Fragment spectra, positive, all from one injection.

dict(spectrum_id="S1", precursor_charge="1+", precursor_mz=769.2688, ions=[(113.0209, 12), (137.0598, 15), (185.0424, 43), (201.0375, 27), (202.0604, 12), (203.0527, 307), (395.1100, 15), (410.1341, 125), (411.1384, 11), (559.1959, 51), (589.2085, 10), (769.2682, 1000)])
Ion C37H46NaO16+, likely [M+Na]+ of C37H46O16; structure open. Class: Lignan glycosides. tR 181 s.
Peaks: 769.2682 = C37H46NaO16+ precursor | 559.1959 = C30H32NaO9+ | 410.1341 = C21H23NaO7+• | 395.1100 = C20H20NaO7+ | 203.0527 = C6H12NaO6+ | 201.0375 = C6H10NaO6+ | 185.0424 = C6H10NaO5+ | 137.0598 = C8H9O2+

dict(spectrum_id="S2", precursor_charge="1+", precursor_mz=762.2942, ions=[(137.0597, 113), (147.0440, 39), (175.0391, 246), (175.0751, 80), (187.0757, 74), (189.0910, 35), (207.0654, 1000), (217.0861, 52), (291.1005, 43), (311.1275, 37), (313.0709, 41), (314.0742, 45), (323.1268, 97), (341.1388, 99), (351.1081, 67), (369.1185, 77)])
Ion C37H48NO16+, likely [M+NH4]+ of C37H44O16; structure open. Class: Lignan glycosides. tR 173 s.
Peaks: 369.1185 = C17H21O9+ | 351.1081 = C17H19O8+ | 341.1388 = C20H21O5+ | 313.0709 = C17H13O6+ | 217.0861 = C13H13O3+ | 207.0654 = C11H11O4+ | 187.0757 = C12H11O2+ | 175.0751 = C11H11O2+ | 175.0391 = C10H7O3+ | 137.0597 = C8H9O2+
Structure candidates for C37H44O16 [M+NH4]+, most likely first: COc1cc(C(O)C2COC(c3ccc(O)c(OC)c3)C2COC2OC(COC(=O)C=Cc3cc(OC)c(O)c(OC)c3)C(O)C(O)C2O)ccc1O (in silico): 0.09 | COc1cc(C2OCC(O)(Cc3ccc(OC4OC(COC(=O)C=Cc5cc(OC)c(O)c(OC)c5)C(O)C(O)C4O)c(OC)c3)C2CO)ccc1O (in silico): 0.04 | COc1cc(C2OCC(C(O)c3ccc(OC4OC(COC(=O)C=Cc5cc(OC)c(O)c(OC)c5)C(O)C(O)C4O)c(OC)c3)C2CO)ccc1O (in silico): 0.03 | none of these: 0.84

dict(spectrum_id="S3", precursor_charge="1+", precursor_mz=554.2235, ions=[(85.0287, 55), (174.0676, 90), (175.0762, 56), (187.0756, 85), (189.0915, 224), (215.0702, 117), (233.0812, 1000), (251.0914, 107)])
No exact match. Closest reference: Isolariciresinol 9'-O-glucoside, COc1cc(C2c3cc(O)c(OC)cc3CC(CO)C2COC2OC(CO)C(O)C(O)C2O)ccc1O ([M+NH4]+ 540.2439), shifted by +13.9793 (+O -H2). Ion C26H36NO12+, neutral C26H32O12. The link is tentative. tR 150 s.
Peaks: 251.0914 = C13H15O5+ | 233.0812 = C13H13O4+ | 215.0702 = C13H11O3+ | 189.0915 = C12H13O2+ | 187.0756 = C12H11O2+ | 175.0762 = C11H11O2+

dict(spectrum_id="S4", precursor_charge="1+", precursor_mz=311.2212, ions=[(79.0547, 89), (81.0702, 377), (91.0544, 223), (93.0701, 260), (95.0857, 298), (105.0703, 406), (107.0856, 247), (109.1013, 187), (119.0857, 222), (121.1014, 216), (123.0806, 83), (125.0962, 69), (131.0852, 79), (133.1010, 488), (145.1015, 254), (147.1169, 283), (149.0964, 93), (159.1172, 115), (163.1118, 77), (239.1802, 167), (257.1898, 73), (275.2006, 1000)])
Composition C18H31O4+; not identified further. Class: Fatty Acyls. tR 214 s.
Peaks: 275.2006 = C18H27O2+ (2 H2O lost) | 257.1898 = C18H25O+ (3 H2O lost) | 239.1802 = C18H23+ (H8O4 lost) | 163.1118 = C11H15O+ (C7H16O3 lost) | 159.1172 = C12H15+ (C6H16O4 lost) | 149.0964 = C10H13O+ (C8H18O3 lost) | 147.1169 = C11H15+ (C7H16O4 lost) | 145.1015 = C11H13+ (C7H18O4 lost) | 133.1010 = C10H13+ (C8H18O4 lost) | 131.0852 = C10H11+ (C8H20O4 lost) | 125.0962 = C8H13O+ (C10H18O3 lost) | 123.0806 = C8H11O+ (C10H20O3 lost) | 121.1014 = C9H13+ (C9H18O4 lost) | 119.0857 = C9H11+ (C9H20O4 lost) | 109.1013 = C8H13+ | 107.0856 = C8H11+ | 105.0703 = C8H9+ | 95.0857 = C7H11+ | 93.0701 = C7H9+ | 91.0544 = C7H7+ | 81.0702 = C6H9+ | 79.0547 = C6H7+

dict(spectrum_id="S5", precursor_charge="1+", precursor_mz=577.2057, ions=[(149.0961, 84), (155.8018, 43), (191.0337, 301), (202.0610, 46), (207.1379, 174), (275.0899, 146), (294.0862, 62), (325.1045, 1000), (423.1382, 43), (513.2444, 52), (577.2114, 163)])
Ion C30H34NaO10+, likely [M+Na]+ of C30H34O10; structure open. tR 166 s.
Peaks: 577.2114 = C30H34NaO10+ precursor | 325.1045 = C17H18NaO5+ | 275.0899 = C13H16NaO5+ | 207.1379 = C13H19O2+ | 191.0337 = C10H7O4+ | 149.0961 = C10H13O+
Structure candidates for C30H34O10 [M+Na]+, most likely first: COC1=CC2(C=CC1=O)C(CO)C(c1ccc(O)c(OC)c1)OC2C(CO)Oc1ccc(C=CCO)cc1OC: 0.11 | none of these: 0.89

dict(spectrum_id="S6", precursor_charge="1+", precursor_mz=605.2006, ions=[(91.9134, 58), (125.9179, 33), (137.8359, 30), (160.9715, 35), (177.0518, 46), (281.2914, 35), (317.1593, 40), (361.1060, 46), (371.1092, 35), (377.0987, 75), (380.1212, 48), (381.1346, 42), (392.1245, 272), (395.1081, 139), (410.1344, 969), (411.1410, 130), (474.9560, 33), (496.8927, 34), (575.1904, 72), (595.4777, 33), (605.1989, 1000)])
Ion C31H34NaO11+, likely [M+Na]+ of C31H34O11; structure open. Class: 2-arylbenzofuran flavonoids. tR 206 s.
Peaks: 605.1989 = C31H34NaO11+ precursor | 575.1904 = C30H32NaO10+ (CH2O lost) | 411.1410 = C21H24NaO7+ (C10H10O4 lost) | 410.1344 = C21H23NaO7+• | 392.1245 = C21H21NaO6+• | 381.1346 = C22H21O6+ | 361.1060 = C20H18NaO5+ | 317.1593 = C15H25O7+ | 177.0518 = C8H10NaO3+
Structure candidates for C31H34O11 [M+Na]+, most likely first: COc1cc(C(=O)C(CO)Oc2c(OC)cc(C3Oc4c(OC)cc(C=CCO)cc4C3CO)cc2OC)ccc1O (in silico): 0.18 | none of these: 0.82

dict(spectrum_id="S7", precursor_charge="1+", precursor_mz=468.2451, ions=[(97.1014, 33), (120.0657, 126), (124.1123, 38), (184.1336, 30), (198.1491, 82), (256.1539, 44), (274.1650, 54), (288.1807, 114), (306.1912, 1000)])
Composition C20H38NO11+; not identified further. Class: Fatty Acyls. tR 155 s.
Peaks: 306.1912 = C14H28NO6+ (C6H10O5 lost) | 288.1807 = C14H26NO5+ (C6H12O6 lost) | 274.1650 = C13H24NO5+ (C7H14O6 lost) | 256.1539 = C13H22NO4+ | 198.1491 = C11H20NO2+ | 120.0657 = C4H10NO3+

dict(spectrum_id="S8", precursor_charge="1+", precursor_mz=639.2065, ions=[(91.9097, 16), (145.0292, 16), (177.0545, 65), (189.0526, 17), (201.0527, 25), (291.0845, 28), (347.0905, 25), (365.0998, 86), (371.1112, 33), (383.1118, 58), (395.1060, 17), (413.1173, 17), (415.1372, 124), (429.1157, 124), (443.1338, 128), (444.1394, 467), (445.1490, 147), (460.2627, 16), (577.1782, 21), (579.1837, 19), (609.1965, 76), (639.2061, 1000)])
Ion C31H36NaO13+, likely [M+Na]+ of C31H36O13; structure open. tR 163 s.
Peaks: 639.2061 = C31H36NaO13+ precursor | 609.1965 = C30H34NaO12+ (CH2O lost) | 579.1837 = C29H32NaO11+ (C2H4O2 lost) | 445.1490 = C23H25O9+ (C8H11NaO4 lost) | 444.1394 = C21H25NaO9+• | 443.1338 = C23H23O9+ (C8H13NaO4 lost) | 429.1157 = C20H22NaO9+ | 415.1372 = C20H24NaO8+ | 371.1112 = C18H20NaO7+ | 365.0998 = C19H18NaO6+ | 347.0905 = C19H16NaO5+ | 291.0845 = C13H16NaO6+ | 201.0527 = C10H10NaO3+ | 177.0545 = C10H9O3+

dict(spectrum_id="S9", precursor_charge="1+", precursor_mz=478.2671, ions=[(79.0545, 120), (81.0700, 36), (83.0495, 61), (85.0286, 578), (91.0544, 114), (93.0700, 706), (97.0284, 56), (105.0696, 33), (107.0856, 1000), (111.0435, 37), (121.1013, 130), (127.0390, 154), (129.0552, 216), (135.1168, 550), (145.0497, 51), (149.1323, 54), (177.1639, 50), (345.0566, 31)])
Best formula C22H36O10 as [M+NH4]+; not identified further. tR 197 s.
Peaks: 177.1639 = C13H21+ | 149.1323 = C11H17+ | 145.0497 = C6H9O4+ | 135.1168 = C10H15+ | 129.0552 = C6H9O3+ | 127.0390 = C6H7O3+ | 121.1013 = C9H13+ | 107.0856 = C8H11+ | 97.0284 = C5H5O2+ | 93.0700 = C7H9+ | 91.0544 = C7H7+ | 85.0286 = C4H5O2+ | 83.0495 = C5H7O+ | 79.0545 = C6H7+

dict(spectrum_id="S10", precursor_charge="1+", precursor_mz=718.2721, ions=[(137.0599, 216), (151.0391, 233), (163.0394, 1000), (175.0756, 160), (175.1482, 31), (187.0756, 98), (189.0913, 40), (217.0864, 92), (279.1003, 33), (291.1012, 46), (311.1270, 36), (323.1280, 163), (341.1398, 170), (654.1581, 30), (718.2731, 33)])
Ion C35H44NO15+, likely [M+NH4]+ of C35H40O15; structure open. Class: Lignan glycosides. tR 164 s.
Peaks: 718.2731 = C35H44NO15+ precursor | 341.1398 = C20H21O5+ | 323.1280 = C20H19O4+ | 291.1012 = C19H15O3+ | 217.0864 = C13H13O3+ | 189.0913 = C12H13O2+ | 187.0756 = C12H11O2+ | 175.0756 = C11H11O2+ | 163.0394 = C9H7O3+ | 151.0391 = C8H7O3+ | 137.0599 = C8H9O2+
Structure candidates for C35H40O15 [M+NH4]+, most likely first: COc1cc(C2OCC(C(O)c3ccc(OC4OC(COC(=O)C=Cc5ccc(O)c(O)c5)C(O)C(O)C4O)c(OC)c3)C2CO)ccc1O (in silico): 0.06 | COc1cc(C(O)C2COC(c3ccc(O)c(OC)c3)C2COC2OC(COC(=O)C=Cc3ccc(O)c(O)c3)C(O)C(O)C2O)ccc1O (in silico): 0.05 | COc1cc(C(O)C2COC(c3ccc(OC4OC(COC(=O)C=Cc5ccc(O)c(O)c5)C(O)C(O)C4O)c(OC)c3)C2CO)ccc1O (in silico): 0.03 | none of these: 0.86

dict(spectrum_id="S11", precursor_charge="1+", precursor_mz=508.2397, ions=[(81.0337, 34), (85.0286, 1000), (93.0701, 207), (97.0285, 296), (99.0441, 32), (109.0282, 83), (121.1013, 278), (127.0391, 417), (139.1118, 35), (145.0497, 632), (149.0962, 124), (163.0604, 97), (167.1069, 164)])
Ion C22H38NO12+, likely [M+NH4]+ of C22H34O12; structure open. Class: Organooxygen compounds. tR 176 s.
Peaks: 167.1069 = C10H15O2+ | 163.0604 = C6H11O5+ | 149.0962 = C10H13O+ | 145.0497 = C6H9O4+ | 127.0391 = C6H7O3+ | 121.1013 = C9H13+ | 109.0282 = C6H5O2+ | 97.0285 = C5H5O2+ | 93.0701 = C7H9+ | 85.0286 = C4H5O2+
Structure candidates for C22H34O12 [M+NH4]+, most likely first: jasminoside R, CC1=C(C(=O)OC2OC(COC3OC(CO)C(O)C(O)C3O)C(O)C(O)C2O)C(C)(C)CC=C1: 0.21 | CCC=CCC=CC=CC(=O)OC1OC(CO)C(O)C(O)C1OC1OC(CO)C(O)C(O)C1O: 0.06 | none of these: 0.73

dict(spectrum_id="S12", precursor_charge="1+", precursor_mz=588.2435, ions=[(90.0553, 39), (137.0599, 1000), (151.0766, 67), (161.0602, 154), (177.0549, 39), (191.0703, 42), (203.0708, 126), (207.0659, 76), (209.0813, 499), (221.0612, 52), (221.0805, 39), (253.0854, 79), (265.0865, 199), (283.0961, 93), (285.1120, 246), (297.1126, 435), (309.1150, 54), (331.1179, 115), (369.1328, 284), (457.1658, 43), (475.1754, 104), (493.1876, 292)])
Ion C30H38NO11+, likely [M+NH4]+ of C30H34O11; structure open. tR 166 s.
Peaks: 493.1876 = C28H29O8+ (C2H9NO3 lost) | 475.1754 = C28H27O7+ (C2H11NO4 lost) | 457.1658 = C28H25O6+ (C2H13NO5 lost) | 369.1328 = C21H21O6+ | 331.1179 = C18H19O6+ | 297.1126 = C18H17O4+ | 285.1120 = C17H17O4+ | 283.0961 = C17H15O4+ | 265.0865 = C17H13O3+ | 253.0854 = C16H13O3+ | 209.0813 = C11H13O4+ | 207.0659 = C11H11O4+ | 203.0708 = C12H11O3+ | 191.0703 = C11H11O3+ | 161.0602 = C10H9O2+ | 137.0599 = C8H9O2+

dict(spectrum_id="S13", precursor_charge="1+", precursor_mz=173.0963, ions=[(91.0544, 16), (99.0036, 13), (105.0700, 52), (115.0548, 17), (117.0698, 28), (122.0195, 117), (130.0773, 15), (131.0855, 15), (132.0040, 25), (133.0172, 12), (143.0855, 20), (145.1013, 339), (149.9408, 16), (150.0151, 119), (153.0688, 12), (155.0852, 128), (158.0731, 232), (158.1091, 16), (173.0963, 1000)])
Composition C12H13O+; not identified further. tR 202 s.
Peaks: 173.0963 = C12H13O+ precursor | 158.0731 = C11H10O+• | 155.0852 = C12H11+ (H2O lost) | 145.1013 = C11H13+ (CO lost) | 143.0855 = C11H11+ (CH2O lost) | 131.0855 = C10H11+ (C2H2O lost) | 117.0698 = C9H9+ (C3H4O lost) | 115.0548 = C9H7+ (C3H6O lost) | 105.0700 = C8H9+ (C4H4O lost) | 91.0544 = C7H7+ (C5H6O lost)

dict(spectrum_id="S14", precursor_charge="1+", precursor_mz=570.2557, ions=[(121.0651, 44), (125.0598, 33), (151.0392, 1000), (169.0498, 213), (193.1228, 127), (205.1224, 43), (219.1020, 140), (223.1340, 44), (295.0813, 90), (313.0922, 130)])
Ion C27H40NO12+, likely [M+NH4]+ of C27H36O12; structure open. Class: Tannins. tR 155 s.
Peaks: 313.0922 = C14H17O8+ | 295.0813 = C14H15O7+ | 223.1340 = C13H19O3+ | 219.1020 = C13H15O3+ | 205.1224 = C13H17O2+ | 193.1228 = C12H17O2+ | 169.0498 = C8H9O4+ | 151.0392 = C8H7O3+ | 121.0651 = C8H9O+
Structure candidates for C27H36O12 [M+NH4]+, most likely first: COc1cc(C(=O)OCC2OC(OC(C)C=CC3(O)C4(C)COC3(C)CC(=O)C4)C(O)C(O)C2O)ccc1O (in silico): 0.20 | none of these: 0.80

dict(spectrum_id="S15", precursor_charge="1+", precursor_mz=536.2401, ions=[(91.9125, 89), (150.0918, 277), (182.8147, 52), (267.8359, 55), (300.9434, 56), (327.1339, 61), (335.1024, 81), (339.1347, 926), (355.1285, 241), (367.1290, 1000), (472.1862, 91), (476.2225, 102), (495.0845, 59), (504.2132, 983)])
Ion C29H34N3O7+, likely [M+H]+ of C29H33N3O7; structure open. Class: Tetrapyrroles and derivatives. tR 217 s.
Peaks: 504.2132 = C28H30N3O6+ (CH4O lost) | 472.1862 = C27H26N3O5+ (C2H8O2 lost) | 367.1290 = C20H19N2O5+ (C9H15NO2 lost) | 355.1285 = C19H19N2O5+ (C10H15NO2 lost) | 339.1347 = C19H19N2O4+ (C10H15NO3 lost) | 335.1024 = C19H15N2O4+ | 327.1339 = C18H19N2O4+ | 150.0918 = C9H12NO+

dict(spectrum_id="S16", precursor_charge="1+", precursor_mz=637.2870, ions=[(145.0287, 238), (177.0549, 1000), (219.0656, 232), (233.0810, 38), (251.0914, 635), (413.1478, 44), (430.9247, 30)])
Not annotated. tR 173 s.

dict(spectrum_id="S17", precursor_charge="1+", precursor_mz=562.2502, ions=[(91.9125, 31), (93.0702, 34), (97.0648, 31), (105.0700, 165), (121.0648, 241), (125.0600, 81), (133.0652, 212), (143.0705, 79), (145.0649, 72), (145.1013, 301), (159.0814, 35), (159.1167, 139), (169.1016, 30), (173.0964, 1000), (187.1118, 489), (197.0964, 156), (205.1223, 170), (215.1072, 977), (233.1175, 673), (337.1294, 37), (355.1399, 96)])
Ion C25H40NO13+, likely [M+NH4]+ of C25H36O13; structure open. tR 199 s.
Peaks: 355.1399 = C17H23O8+ | 233.1175 = C14H17O3+ | 215.1072 = C14H15O2+ | 205.1223 = C13H17O2+ | 197.0964 = C14H13O+ | 187.1118 = C13H15O+ | 173.0964 = C12H13O+ | 159.1167 = C12H15+ | 145.1013 = C11H13+ | 145.0649 = C10H9O+ | 143.0705 = C7H11O3+ | 133.0652 = C9H9O+ | 125.0600 = C7H9O2+ | 121.0648 = C8H9O+ | 105.0700 = C8H9+

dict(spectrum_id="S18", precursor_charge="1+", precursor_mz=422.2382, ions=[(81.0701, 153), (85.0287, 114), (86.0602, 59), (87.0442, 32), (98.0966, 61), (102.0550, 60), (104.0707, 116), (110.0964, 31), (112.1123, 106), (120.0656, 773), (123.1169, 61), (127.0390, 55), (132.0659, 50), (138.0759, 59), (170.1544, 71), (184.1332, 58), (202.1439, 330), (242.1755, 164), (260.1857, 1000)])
Composition C19H36NO9+; not identified further. tR 176 s.
Peaks: 260.1857 = C13H26NO4+ (C6H10O5 lost) | 242.1755 = C13H24NO3+ (C6H12O6 lost) | 202.1439 = C10H20NO3+ | 184.1332 = C10H18NO2+ | 170.1544 = C10H20NO+ | 138.0759 = C4H12NO4+ | 132.0659 = C5H10NO3+ | 127.0390 = C6H7O3+ | 123.1169 = C9H15+ | 120.0656 = C4H10NO3+ | 112.1123 = C7H14N+ | 104.0707 = C4H10NO2+ | 102.0550 = C4H8NO2+ | 98.0966 = C6H12N+ | 86.0602 = C4H8NO+ | 85.0287 = C4H5O2+ | 81.0701 = C6H9+

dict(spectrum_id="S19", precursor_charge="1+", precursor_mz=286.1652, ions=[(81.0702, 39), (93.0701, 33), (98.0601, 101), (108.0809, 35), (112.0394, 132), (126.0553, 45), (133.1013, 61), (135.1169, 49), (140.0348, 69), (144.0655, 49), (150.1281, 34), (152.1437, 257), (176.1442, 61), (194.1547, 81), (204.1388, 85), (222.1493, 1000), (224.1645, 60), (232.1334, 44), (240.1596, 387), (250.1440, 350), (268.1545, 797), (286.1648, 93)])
Ion C14H24NO5+, likely [M+H]+ of C14H23NO5; structure open. tR 200 s.
Peaks: 286.1648 = C14H24NO5+ precursor | 268.1545 = C14H22NO4+ (H2O lost) | 250.1440 = C14H20NO3+ (2 H2O lost) | 240.1596 = C13H22NO3+ (CH2O2 lost) | 232.1334 = C14H18NO2+ (3 H2O lost) | 224.1645 = C13H22NO2+ (CH2O3 lost) | 222.1493 = C13H20NO2+ (CH2O2 + H2O lost) | 204.1388 = C13H18NO+ (CH6O4 lost) | 194.1547 = C12H20NO+ (C2H4O4 lost) | 176.1442 = C12H18N+ (C2H6O5 lost) | 152.1437 = C10H18N+ (C4H6O5 lost) | 144.0655 = C6H10NO3+ (C8H14O2 lost) | 140.0348 = C6H6NO3+ (C8H18O2 lost) | 135.1169 = C10H15+ (C4H9NO5 lost) | 133.1013 = C10H13+ (C4H11NO5 lost) | 126.0553 = C6H8NO2+ (C8H16O3 lost) | 112.0394 = C5H6NO2+ (C9H18O3 lost) | 98.0601 = C5H8NO+ (C9H16O4 lost)

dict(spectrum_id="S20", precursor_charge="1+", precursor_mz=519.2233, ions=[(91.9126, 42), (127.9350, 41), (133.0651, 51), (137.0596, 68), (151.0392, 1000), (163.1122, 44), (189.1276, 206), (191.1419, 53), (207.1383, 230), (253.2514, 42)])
Composition C27H35O10+; not identified further. Class: Tannins. tR 180 s.
Peaks: 207.1383 = C13H19O2+ | 189.1276 = C13H17O+ | 163.1122 = C11H15O+ | 151.0392 = C8H7O3+ | 137.0596 = C8H9O2+ | 133.0651 = C9H9O+

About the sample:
Source: Cucumis melo
Acquired on: Q Exactive
Treatment: Pseudomonas 1606 and 3610 together
Material: stem 2
Dataset: bacterized plants
Repository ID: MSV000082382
